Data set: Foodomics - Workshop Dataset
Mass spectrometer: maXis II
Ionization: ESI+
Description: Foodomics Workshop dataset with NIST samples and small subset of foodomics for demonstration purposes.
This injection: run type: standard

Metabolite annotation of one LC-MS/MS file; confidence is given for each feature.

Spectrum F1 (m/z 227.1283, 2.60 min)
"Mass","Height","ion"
"121.1015","100","C9H13+ (loss of C3H6O4)"
"163.1120","23","C11H15O+ (loss of CH2O2 + H2O)"
"191.1072","21","C12H15O2+ (loss of 2 H2O)"
"181.1227","13","C11H17O2+ (loss of CH2O2)"
"122.1048","12",""
"227.1281","10","precursor"
"119.0859","6","C9H11+ (loss of C3H8O4)"
"209.1178","5","C12H17O3+ (loss of H2O)"
"135.1173","5","C10H15+ (loss of C2H4O4)"
"149.0965","5","C10H13O+ (loss of C2H6O3)"
"145.1016","4",""
"164.1155","3",""
"192.1104","3",""
"131.0860","3",""
Identity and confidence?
The ion is C12H19O4+.

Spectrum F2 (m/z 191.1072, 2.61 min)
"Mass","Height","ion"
"163.1120","100","C11H15O+ (loss of CO)"
"135.1173","38","C10H15+ (loss of C2O2)"
"131.0860","35","C10H11+ (loss of C2H4O2)"
"145.1016","32","C11H13+ (loss of CH2O2)"
"191.1073","32","precursor"
"145.0653","25","C10H9O+ (loss of C2H6O)"
"149.0965","22","C10H13O+ (loss of C2H2O)"
"146.0605","18",""
"133.1017","18","C10H13+ (loss of C2H2O2)"
"164.1155","17",""
"119.0860","17","C9H11+ (loss of C3H4O2)"
"93.0701","13","C7H9+ (loss of C5H6O2)"
"107.0494","13","C7H7O+ (loss of C5H8O)"
"79.0545","12","C6H7+ (loss of C6H8O2)"
Which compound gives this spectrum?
The ion is C12H15O2+. May be an in-source fragment of F1.

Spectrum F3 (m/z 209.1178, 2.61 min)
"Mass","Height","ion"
"121.1015","100","C9H13+ (loss of C3H4O3)"
"163.1120","43","C11H15O+ (loss of CH2O2)"
"191.1072","30","C12H15O2+ (loss of H2O)"
"133.1017","14","C10H13+ (loss of C2H4O3)"
"135.1173","14","C10H15+ (loss of C2H2O3)"
"149.0965","14","C10H13O+ (loss of C2H4O2)"
"145.1016","11","C11H13+ (loss of CH2O2 + H2O)"
"119.0859","11","C9H11+ (loss of C3H6O3)"
"122.1049","10",""
"151.1121","10","C10H15O+ (loss of C2H2O2)"
"131.0860","9","C10H11+ (loss of C2H6O3)"
"124.0761","8",""
"145.0653","7","C10H9O+ (loss of C2H8O2)"
"93.0701","6","C7H9+ (loss of C5H8O3)"
Annotation?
The ion is C12H17O3+.

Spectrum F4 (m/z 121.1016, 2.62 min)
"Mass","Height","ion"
"121.1015","100","precursor"
"93.0701","75","C7H9+ (loss of C2H4)"
"79.0545","74","C6H7+ (loss of C3H6)"
"67.0547","29","C5H7+ (loss of C4H6)"
"79.0182","18",""
"70.0130","14",""
"105.0702","12","C8H9+ (loss of CH4)"
"94.0733","5",""
"55.0548","5","C4H7+ (loss of C5H6)"
"78.0811","5",""
"62.9296","4",""
"81.0450","4",""
"61.0401","4",""
"80.0579","4",""
Identity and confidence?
The ion is C9H13+.

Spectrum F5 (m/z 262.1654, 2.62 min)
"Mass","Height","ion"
"121.1015","100","C9H13+ (loss of C3H11NO5)"
"227.1281","62","C12H19O4+ (loss of H2O + NH3)"
"191.1072","32","C12H15O2+ (loss of H9NO3)"
"181.1228","25","C11H17O2+ (loss of CH7NO3)"
"163.1120","22","C11H15O+ (loss of CH9NO4)"
"209.1177","19","C12H17O3+ (loss of 2 H2O + NH3)"
"122.1048","12",""
"228.1315","10",""
"119.0859","5","C9H11+ (loss of C3H13NO5)"
"244.0642","5",""
"192.1105","5",""
"149.0965","4",""
"182.1262","4",""
"145.1015","3",""
Which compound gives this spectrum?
Ion C12H24NO5+, likely [M+NH4]+ of C12H20O5; structure open.

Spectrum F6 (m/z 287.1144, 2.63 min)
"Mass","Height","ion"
"287.1143","100","precursor"
"243.0880","26","C12H11N4O2+ (loss of C2H4O)"
"244.1084","8","C13H14N3O2+ (loss of HNCO)"
"173.1078","7","C11H13N2+ (loss of C3H2N2O3)"
"172.0872","7","C10H10N3+ (loss of C4H5NO3)"
"244.0916","3",""
"216.0771","3","C11H10N3O2+ (loss of C3H5NO)"
"200.0826","2","C11H10N3O+ (loss of C3H5NO2)"
"216.1133","2","C12H14N3O+ (loss of C2HNO2)"
"269.1037","2","C14H13N4O2+ (loss of H2O)"
"198.1034","2","C12H12N3+ (loss of C2H3NO3)"
"270.0879","1","C14H12N3O3+ (loss of NH3)"
"245.1120","1",""
"189.1027","1",""
Annotation?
The ion is C14H15N4O3+. Likely class: Pteridines and derivatives.

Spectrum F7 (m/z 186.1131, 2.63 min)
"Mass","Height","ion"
"126.0918","100","C7H12NO+ (loss of C2H4O2)"
"186.1130","39","precursor"
"83.0858","11","C6H11+ (loss of C3H5NO3)"
"127.0951","9",""
"55.0548","5","C4H7+ (loss of C5H9NO3)"
"140.1075","4",""
"168.1023","3",""
What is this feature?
The ion is C9H16NO3+.

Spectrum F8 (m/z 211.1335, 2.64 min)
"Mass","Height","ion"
"133.1016","100","C10H13+ (loss of C2H6O3)"
"151.1121","73","C10H15O+ from *C1CCC(=O)C1CC=CCC"
"193.1230","28","C12H17O2+ (loss of H2O)"
"147.1172","24","C11H15+ (loss of CH2O2 + H2O)"
"155.0706","20","C8H11O3+ from *CC1C(=O)CCC1CC(=O)O"
"211.1334","19","precursor"
"134.1049","12",""
"69.0703","11","C5H9+ from *CC=CCC"
"105.0701","11","C8H9+ (loss of C4H10O3)"
"93.0701","11","C7H9+ (loss of C5H10O3)"
"175.1122","10","C12H15O+ (loss of 2 H2O)"
"152.1153","10",""
"91.0543","9","C7H7+ (loss of C5H12O3)"
"109.0651","9","C7H9O+ (loss of C5H10O2)"
What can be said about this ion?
Jasmonic acid, C12H18O3, [M+H]+, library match (level 2). SMILES CCC=CCC1C(=O)CCC1CC(=O)O. Belongs to Lipids and lipid-like molecules > Fatty Acyls.

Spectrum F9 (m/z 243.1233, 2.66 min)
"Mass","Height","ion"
"179.1071","100","C11H15O2+ (loss of CH2O2 + H2O)"
"119.0859","75","C9H11+ (loss of C3H8O5)"
"165.0913","59","C10H13O2+ (loss of C2H6O3)"
"161.0963","39","C11H13O+ (loss of CH6O4)"
"207.1021","23","C12H15O3+ (loss of 2 H2O)"
"133.1016","20","C10H13+ (loss of C2H6O5)"
"137.0966","19","C9H13O+ (loss of C3H6O4)"
"189.0915","18","C12H13O2+ (loss of 3 H2O)"
"180.1104","14",""
"225.1125","14","C12H17O4+ (loss of H2O)"
"120.0892","9",""
"149.0964","8","C10H13O+ (loss of C2H6O4)"
"167.1070","8","C10H15O2+ (loss of C2H4O3)"
"125.0601","7","C7H9O2+ (loss of C5H10O3)"
What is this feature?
Ion C12H19O5+, likely [M+H]+ of C12H18O5; structure open.

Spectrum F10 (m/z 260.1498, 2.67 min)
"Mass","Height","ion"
"179.1071","100","C11H15O2+ (loss of CH7NO3)"
"225.1124","49","C12H17O4+ (loss of H2O + NH3)"
"165.0914","49","C10H13O2+ (loss of C2H9NO3)"
"119.0859","36","C9H11+ (loss of C3H11NO5)"
"207.1021","31","C12H15O3+ (loss of 2 H2O + NH3)"
"161.0963","24","C11H13O+ (loss of CH9NO4)"
"189.0915","16","C12H13O2+ (loss of H9NO3)"
"180.1104","13",""
"243.1231","13","C12H19O5+ (loss of NH3)"
"133.1016","8","C10H13+ (loss of C2H9NO5)"
"137.0966","8","C9H13O+ (loss of C3H9NO4)"
"226.1158","8",""
"166.0947","6",""
"147.0809","5","C10H11O+ (loss of C2H11NO4)"
Best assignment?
The ion is C12H22NO5+.

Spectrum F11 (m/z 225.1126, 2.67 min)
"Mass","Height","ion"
"119.0859","100","C9H11+ (loss of C3H6O4)"
"179.1071","43","C11H15O2+ (loss of CH2O2)"
"161.0963","36","C11H13O+ (loss of CH2O2 + H2O)"
"165.0913","34","C10H13O2+ (loss of C2H4O2)"
"137.0966","26","C9H13O+ (loss of C3H4O3)"
"133.1016","25","C10H13+ (loss of C2H4O4)"
"91.0543","12","C7H7+ (loss of C5H10O4)"
"120.0892","11",""
"148.0761","10",""
"189.0915","8","C12H13O2+ (loss of 2 H2O)"
"147.0808","8","C10H11O+ (loss of C2H6O3)"
"117.0702","8","C9H9+ (loss of C3H8O4)"
"126.0917","8",""
"180.1105","7",""
Identity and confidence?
The ion is C12H17O4+.

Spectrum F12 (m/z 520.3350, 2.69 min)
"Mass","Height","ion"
"89.0599","100","C4H9O2+"
"133.0864","64","C6H13O3+"
"177.1126","12","C8H17O4+"
"87.0443","9","C4H7O2+"
"86.0966","7",""
"134.0896","5",""
"90.0632","5",""
"70.0655","4",""
"131.0709","3",""
"129.1025","3",""
"72.0811","2",""
"120.0812","2",""
"84.0810","2",""
Best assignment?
The ion is C22H50NO12+. Likely class: Organooxygen compounds.

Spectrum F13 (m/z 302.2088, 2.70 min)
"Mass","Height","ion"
"143.1184","100","C7H15N2O+ (loss of C7H13NO3)"
"86.0967","72","C5H12N+"
"119.0859","56","C9H11+ (loss of C5H17N3O4)"
"180.1024","31",""
"171.1132","23","C8H15N2O2+ (loss of C6H13NO2)"
"160.0759","22","C10H10NO+ (loss of C4H18N2O3)"
"144.1217","14",""
"257.1287","12",""
"132.1022","12","C6H14NO2+ (loss of C8H14N2O2)"
"124.0397","11","C6H6NO2+ (loss of C8H22N2O2)"
"163.0391","11","C9H7O3+ (loss of C5H21N3O)"
"124.0762","9","C7H10NO+ (loss of C7H18N2O3)"
"231.1385","7",""
"289.1423","6",""
What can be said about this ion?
Ion C14H28N3O4+, likely [M+H]+ of C14H27N3O4; structure open.
Candidates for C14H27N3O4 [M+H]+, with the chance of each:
Gly-Ile-Ile, CCC(C)C(NC(=O)C(NC(=O)CN)C(C)CC)C(=O)O (7%)
Gly-Leu-Ile, CCC(C)C(NC(=O)C(CC(C)C)NC(=O)CN)C(=O)O (4%)
Gly-Ile-Leu, CCC(C)C(NC(=O)CN)C(=O)NC(CC(C)C)C(=O)O (3%)
not listed (86%)

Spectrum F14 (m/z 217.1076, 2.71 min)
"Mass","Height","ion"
"173.0814","100","C8H13O4+ (loss of C2H4O)"
"155.0706","98","C8H11O3+ (loss of C2H6O2)"
"111.0444","75","C6H7O2+ (loss of C4H10O3)"
"217.1075","72","precursor"
"83.0494","18","C5H7O+ (loss of C5H10O4)"
"101.0600","17","C5H9O2+ (loss of C5H8O3)"
"129.0551","14","C6H9O3+ (loss of C4H8O2)"
"89.0599","11","C4H9O2+ (loss of C6H8O3)"
"156.0740","11",""
"174.0846","10",""
"199.0972","10","C10H15O4+ (loss of H2O)"
"55.0548","7","C4H7+ (loss of C6H10O5)"
"112.0477","5",""
"127.0758","4","C7H11O2+ (loss of C3H6O3)"
What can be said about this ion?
The ion is C10H17O5+.

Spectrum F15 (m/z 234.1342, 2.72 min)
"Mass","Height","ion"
"217.1074","100","C10H17O5+ (loss of NH3)"
"173.0813","47","C8H13O4+ (loss of C2H7NO)"
"155.0706","31","C8H11O3+ (loss of C2H9NO2)"
"111.0443","22","C6H7O2+ (loss of C4H13NO3)"
"218.1110","11",""
"193.9306","6",""
"199.0972","6","C10H15O4+ (loss of H2O + NH3)"
"174.0847","6",""
"129.0550","6","C6H9O3+ (loss of C4H11NO2)"
"156.0739","4",""
"89.0599","4",""
"83.0495","3",""
"101.0599","3",""
"117.0702","3",""
Annotation?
The ion is C10H20NO5+.

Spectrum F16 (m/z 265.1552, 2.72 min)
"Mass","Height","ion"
"72.0812","100","C4H10N+ (loss of C10H11NO3)"
"122.0717","24",""
"166.0867","14","C9H12NO2+ (loss of C5H9NO)"
"120.0812","13","C8H10N+ (loss of C6H11NO3)"
"100.0759","9","C5H10NO+ (loss of C9H11NO2)"
"207.1134","8",""
"165.1027","8",""
"144.0482","6",""
"55.0548","5","C4H7+"
"73.0845","5",""
"265.1547","4","precursor"
"118.0866","3",""
"107.0494","3","C7H7O+ (loss of C7H14N2O2)"
"98.0603","2",""
Which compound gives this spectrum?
Tentative: Valylphenylalanine (C14H20N2O3, [M+H]+), CC(C)C(N)C(=O)NC(Cc1ccccc1)C(=O)O, or a close isomer. (Carboxylic acids and derivatives)

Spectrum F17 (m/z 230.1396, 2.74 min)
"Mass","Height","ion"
"194.1183","100","C11H16NO2+ (loss of 2 H2O)"
"230.1404","91","precursor"
"212.1287","47","C11H18NO3+ (loss of H2O)"
"126.0918","43","C7H12NO+ (loss of C4H8O3)"
"166.1230","18","C10H16NO+ (loss of CH2O2 + H2O)"
"195.1215","17",""
"138.1283","16","C9H16N+ (loss of C2H4O4)"
"86.0967","16","C5H12N+ (loss of C6H8O4)"
"55.0548","13","C4H7+ (loss of C7H13NO4)"
"83.0858","13","C6H11+ (loss of C5H9NO4)"
"152.1073","10","C9H14NO+ (loss of C2H6O3)"
"124.1125","9","C8H14N+ (loss of C3H6O4)"
"124.0874","9",""
"97.1014","9","C7H13+ (loss of C4H7NO4)"
Identity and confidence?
Ion C11H20NO4+, likely [M+H]+ of C11H19NO4; structure open.

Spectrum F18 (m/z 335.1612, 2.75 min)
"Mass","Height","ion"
"194.0820","100","C10H12NO3+ (loss of C7H11NO2)"
"166.0867","95","C9H12NO2+ (loss of C8H11NO3)"
"86.0967","52","C5H12N+"
"148.0761","49","C9H10NO+ (loss of C8H13NO4)"
"124.0761","45","C7H10NO+"
"267.0544","32",""
"335.1623","25","precursor"
"84.0810","24","C5H10N+"
"289.1552","24","C16H21N2O3+ (loss of CH2O2)"
"196.0977","24","C10H14NO3+ (loss of C7H9NO2)"
"317.1505","23","C17H21N2O4+ (loss of H2O)"
"214.1081","19","C10H16NO4+ (loss of C7H7NO)"
"120.0811","19","C8H10N+"
"275.1399","15","C15H19N2O3+ (loss of C2H4O2)"
What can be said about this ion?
Ion C17H23N2O5+, likely [M+H]+ of C17H22N2O5; structure open.

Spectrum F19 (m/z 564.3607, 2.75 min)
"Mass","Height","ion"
"89.0599","100","C4H9O2+"
"133.0864","54","C6H13O3+"
"87.0443","12","C4H7O2+"
"177.1127","11","C8H17O4+"
"90.0633","5",""
"134.0898","4",""
"86.0967","3",""
"131.0708","3","C6H11O3+"
"70.0656","2",""
Annotation?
[M+NH4]+ of C24H50O13. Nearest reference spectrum dodecaethylene glycol, OCCOCCOCCOCCOCCOCCOCCOCCOCCOCCOCCOCCO; the fit is partial, so an isomer is as likely. Class: Organic oxygen compounds > Organooxygen compounds.

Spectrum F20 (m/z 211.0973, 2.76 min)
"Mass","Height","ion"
"193.0867","100","C11H13O3+ (loss of H2O)"
"149.0601","79","C9H9O2+ (loss of C2H6O2)"
"165.0915","52","C10H13O2+ (loss of CH2O2)"
"123.0444","45","C7H7O2+ (loss of C4H8O2)"
"194.1183","16",""
"194.0901","14",""
"150.0635","9",""
"166.0948","7",""
"175.0759","6","C11H11O2+ (loss of 2 H2O)"
"55.0548","5","C4H7+ (loss of C7H8O4)"
"166.1231","4",""
"126.0918","4",""
"124.0762","3",""
"147.0809","3",""
Which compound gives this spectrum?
Ion C11H15O4+, likely [M+H]+ of C11H14O4; structure open.
Candidates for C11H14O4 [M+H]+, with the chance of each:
O=C(O)CCCCc1cc(O)cc(O)c1 (42%)
5-34DiHydroxyPhenylValeric acid, O=C(O)CCCCc1ccc(O)c(O)c1 (8%)
not listed (50%)

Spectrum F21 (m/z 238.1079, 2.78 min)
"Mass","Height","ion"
"164.0709","100","C9H10NO2+ (loss of C3H6O2)"
"182.0818","43","C9H12NO3+ (loss of C3H4O)"
"122.0605","29","C7H8NO+ (loss of C5H8O3)"
"124.0761","21","C7H10NO+ (loss of C5H6O3)"
"120.0812","21","C8H10N+ (loss of C4H6O4)"
"116.0710","16","C5H10NO2+ (loss of C7H6O2)"
"179.1072","16","C11H15O2+ (loss of CHNO2)"
"133.1017","14","C10H13+ (loss of C2H3NO4)"
"165.0742","12",""
"86.0967","11","C5H12N+ (loss of C7H4O4)"
"238.1077","11","precursor"
"57.0341","10","C3H5O+ (loss of C9H11NO3)"
"123.0809","9","C8H11O+ (loss of C4H5NO3)"
"192.1026","9","C11H14NO2+ (loss of CH2O2)"
Best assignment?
Ion C12H16NO4+, likely [M+H]+ of C12H15NO4; structure open.

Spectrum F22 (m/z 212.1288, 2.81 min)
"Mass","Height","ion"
"194.1182","100","C11H16NO2+ (loss of H2O)"
"152.1073","15","C9H14NO+ (loss of C2H4O2)"
"138.1282","14","C9H16N+ (loss of C2H2O3)"
"166.1230","14","C10H16NO+ (loss of CH2O2)"
"124.1125","12","C8H14N+ (loss of C3H4O3)"
"195.1217","12",""
"126.0917","10","C7H12NO+ (loss of C4H6O2)"
"83.0858","9","C6H11+ (loss of C5H7NO3)"
"97.1014","8","C7H13+ (loss of C4H5NO3)"
"55.0548","7","C4H7+ (loss of C7H11NO3)"
"81.0337","7","C5H5O+ (loss of C6H13NO2)"
"212.1285","6","precursor"
"88.0759","4",""
"193.1229","4",""
Identity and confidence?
The ion is C11H18NO3+.

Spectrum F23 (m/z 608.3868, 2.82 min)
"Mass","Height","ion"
"89.0599","100","C4H9O2+"
"133.0864","54","C6H13O3+"
"87.0443","13","C4H7O2+"
"177.1126","12","C8H17O4+"
"90.0632","4",""
"131.0708","4",""
"86.0966","3",""
"134.0897","3",""
"70.0655","3",""
Identity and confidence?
C26H54O14, [M+NH4]+: HO-PEG13-OH or an isomer (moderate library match). OCCOCCOCCOCCOCCOCCOCCOCCOCCOCCOCCOCCOCCO

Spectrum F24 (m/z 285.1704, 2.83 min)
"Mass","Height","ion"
"115.0757","100","C6H11O2+ (loss of C9H14O3)"
"203.1436","85","C14H19O+ (loss of CH6O4)"
"159.1171","85","C12H15+ (loss of C3H10O5)"
"119.0859","52","C9H11+ (loss of C6H14O5)"
"231.1383","21","C15H19O2+ (loss of 3 H2O)"
"221.1540","21","C14H21O2+ (loss of CH2O2 + H2O)"
"73.0652","21","C4H9O+"
"69.0703","17","C5H9+"
"204.1470","17",""
"160.1204","15",""
"163.1121","14","C11H15O+ (loss of C4H10O4)"
"161.1327","11","C12H17+ (loss of C3H8O5)"
"97.0650","11","C6H9O+ (loss of C9H16O4)"
"249.1490","9","C15H21O3+ (loss of 2 H2O)"
Identity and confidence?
The ion is C15H25O5+.

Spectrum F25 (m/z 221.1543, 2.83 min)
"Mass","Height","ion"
"159.1171","100","C12H15+ (loss of C2H6O2)"
"119.0859","72","C9H11+ (loss of C5H10O2)"
"115.0757","57","C6H11O2+ (loss of C8H10)"
"69.0703","35","C5H9+ (loss of C9H12O2)"
"73.0652","31","C4H9O+ (loss of C10H12O)"
"161.1327","27","C12H17+ (loss of C2H4O2)"
"95.0858","21","C7H11+ (loss of C7H10O2)"
"121.1015","14","C9H13+ (loss of C5H8O2)"
"160.1205","13",""
"203.1436","13","C14H19O+ (loss of H2O)"
"81.0702","12","C6H9+ (loss of C8H12O2)"
"97.0650","11","C6H9O+ (loss of C8H12O)"
"107.0859","10","C8H11+ (loss of C6H10O2)"
"175.1488","10","C13H19+ (loss of CH2O2)"
Identity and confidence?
The ion is C14H21O2+. May be an in-source fragment of F24.

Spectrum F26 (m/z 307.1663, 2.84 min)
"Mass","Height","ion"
"164.0708","100","C9H10NO2+ (loss of C7H13NO2)"
"138.0918","32","C8H12NO+ (loss of C8H11NO3)"
"182.0818","27","C9H12NO3+ (loss of C7H11NO)"
"152.0710","18","C8H10NO2+ (loss of C8H13NO2)"
"165.0743","11",""
"136.0762","10","C8H10NO+ (loss of C8H13NO3)"
"126.0917","5","C7H12NO+ (loss of C9H11NO3)"
"170.0815","5","C8H12NO3+ (loss of C8H11NO)"
"307.1662","4","precursor"
"139.0951","3",""
"124.0761","3",""
"183.0852","3",""
"289.1551","3",""
What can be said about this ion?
The ion is C16H23N2O4+.

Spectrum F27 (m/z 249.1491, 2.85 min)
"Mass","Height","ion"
"119.0860","100","C9H11+ (loss of C6H10O3)"
"197.1545","44",""
"186.0921","28",""
"126.1282","27",""
"231.1381","27","C15H19O2+ (loss of H2O)"
"189.1282","26","C13H17O+ (loss of C2H4O2)"
"86.0967","26",""
"81.0338","20","C5H5O+ (loss of C10H16O2)"
"157.1014","18","C12H13+ (loss of C3H8O3)"
"204.1026","18",""
"161.1329","17","C12H17+ (loss of C3H4O3)"
"145.1017","17","C11H13+ (loss of C4H8O3)"
"105.0703","17","C8H9+ (loss of C7H12O3)"
"163.1120","16","C11H15O+ (loss of C4H6O2)"
Best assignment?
The ion is best explained as C15H21O3+.

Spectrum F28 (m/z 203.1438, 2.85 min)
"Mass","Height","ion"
"159.1171","100","C12H15+ (loss of C2H4O)"
"119.0859","86","C9H11+ (loss of C5H8O)"
"203.1439","17","precursor"
"160.1204","13",""
"120.0892","8",""
"133.1016","8","C10H13+ (loss of C4H6O)"
"157.1017","6","C12H13+ (loss of C2H6O)"
"174.0918","6",""
"151.1121","6","C10H15O+ (loss of C4H4)"
"69.0703","4",""
"131.0861","4",""
"144.0937","3",""
"97.0651","3",""
"86.0966","3",""
Which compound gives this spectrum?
The ion is C14H19O+.

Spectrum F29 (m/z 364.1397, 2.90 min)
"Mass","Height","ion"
"301.1075","100","C17H17O5+ (loss of CH5NO2)"
"283.0970","84","C17H15O4+ (loss of CH7NO3)"
"241.0864","48","C15H13O3+ (loss of C3H9NO4)"
"107.0494","33","C7H7O+"
"302.1109","22",""
"311.0919","21","C18H15O5+ (loss of 2 H2O + NH3)"
"205.0501","20","C11H9O4+ (loss of C7H13NO3)"
"284.1005","17",""
"242.0899","13",""
"123.0445","9","C7H7O2+"
"133.0653","8","C9H9O+"
"81.0702","6","C6H9+"
"265.0863","6","C17H13O3+ (loss of CH9NO4)"
"86.0967","6",""
Best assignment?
Ion C18H22NO7+, likely [M+NH4]+ of C18H18O7; structure open.

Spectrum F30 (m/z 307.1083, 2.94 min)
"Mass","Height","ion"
"307.1082","100","precursor"
"261.1027","42","C17H13N2O+ (loss of CH2O2)"
"164.0709","37","C9H10NO2+ (loss of C9H5NO)"
"182.0818","11",""
"262.1061","9",""
"126.0918","9",""
"136.0763","8","C8H10NO+ (loss of C10H5NO2)"
"124.0761","8",""
"123.0444","7","C7H7O2+ (loss of C11H8N2O)"
"100.0759","7",""
"138.0919","5",""
"166.0867","5",""
"291.1706","4",""
"165.0742","4",""
Best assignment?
Best ion formula, uncertain: C18H15N2O3+.

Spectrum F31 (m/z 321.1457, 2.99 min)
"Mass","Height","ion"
"285.1239","100","C16H17N2O3+ (loss of 2 H2O)"
"258.1129","26","C15H16NO3+ (loss of CH5NO2)"
"303.1346","24","C16H19N2O4+ (loss of H2O)"
"286.1272","21",""
"243.1132","17","C14H15N2O2+ (loss of C2H6O3)"
"196.0976","17","C10H14NO3+ (loss of C6H7NO2)"
"257.1289","15","C15H17N2O2+ (loss of CH2O2 + H2O)"
"304.1186","9","C16H18NO5+ (loss of NH3)"
"180.1024","5","C10H14NO2+ (loss of C6H7NO3)"
"259.1164","5",""
"304.1377","4",""
"108.0810","3",""
"286.1082","3",""
"133.0654","3",""
Which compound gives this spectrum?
Ion C16H21N2O5+, likely [M+H]+ of C16H20N2O5; structure open.

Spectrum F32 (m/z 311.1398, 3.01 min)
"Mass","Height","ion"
"188.0712","100","C11H10NO2+ (loss of C7H9NO)"
"107.0494","76","C7H7O+"
"147.0445","72","C9H7O2+ (loss of C9H12N2O)"
"124.0761","56","C7H10NO+ (loss of C11H9NO2)"
"149.0601","52","C9H9O2+ (loss of C9H10N2O)"
"168.1022","24","C9H14NO2+ (loss of C9H5NO)"
"146.0605","23","C9H8NO+ (loss of C9H11NO2)"
"295.0970","22",""
"166.0866","20","C9H12NO2+ (loss of C9H7NO)"
"294.1129","19","C18H16NO3+ (loss of NH3)"
"294.1340","15",""
"152.0346","15","C7H6NO3+ (loss of C11H13N)"
"189.0747","13",""
"277.0862","11",""
Which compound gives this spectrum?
Ion C18H19N2O3+, likely [M+H]+ of C18H18N2O3; structure open.
Candidates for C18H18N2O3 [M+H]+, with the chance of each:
O=C(O)C(Cc1c[nH]c2ccccc12)NCc1ccc(O)cc1 (10%)
O=C(O)C(Cc1c[nH]c2ccccc12)NCc1ccccc1O (3%)
not listed (87%)

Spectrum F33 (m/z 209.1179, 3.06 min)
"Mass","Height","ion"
"95.0493","100","C6H7O+ (loss of C6H10O2)"
"121.1016","62","C9H13+ (loss of C3H4O3)"
"163.1120","62","C11H15O+ (loss of CH2O2)"
"67.0547","55","C5H7+ (loss of C7H10O3)"
"124.0761","48",""
"93.0701","26","C7H9+ (loss of C5H8O3)"
"145.1015","26","C11H13+ (loss of CH2O2 + H2O)"
"209.1180","23","precursor"
"149.0964","19","C10H13O+ (loss of C2H4O2)"
"191.1072","17","C12H15O2+ (loss of H2O)"
"135.1174","17","C10H15+ (loss of C2H2O3)"
"107.0859","14","C8H11+ (loss of C4H6O3)"
"119.0861","14","C9H11+ (loss of C3H6O3)"
"164.1078","14",""
Best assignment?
The ion is C12H17O3+.
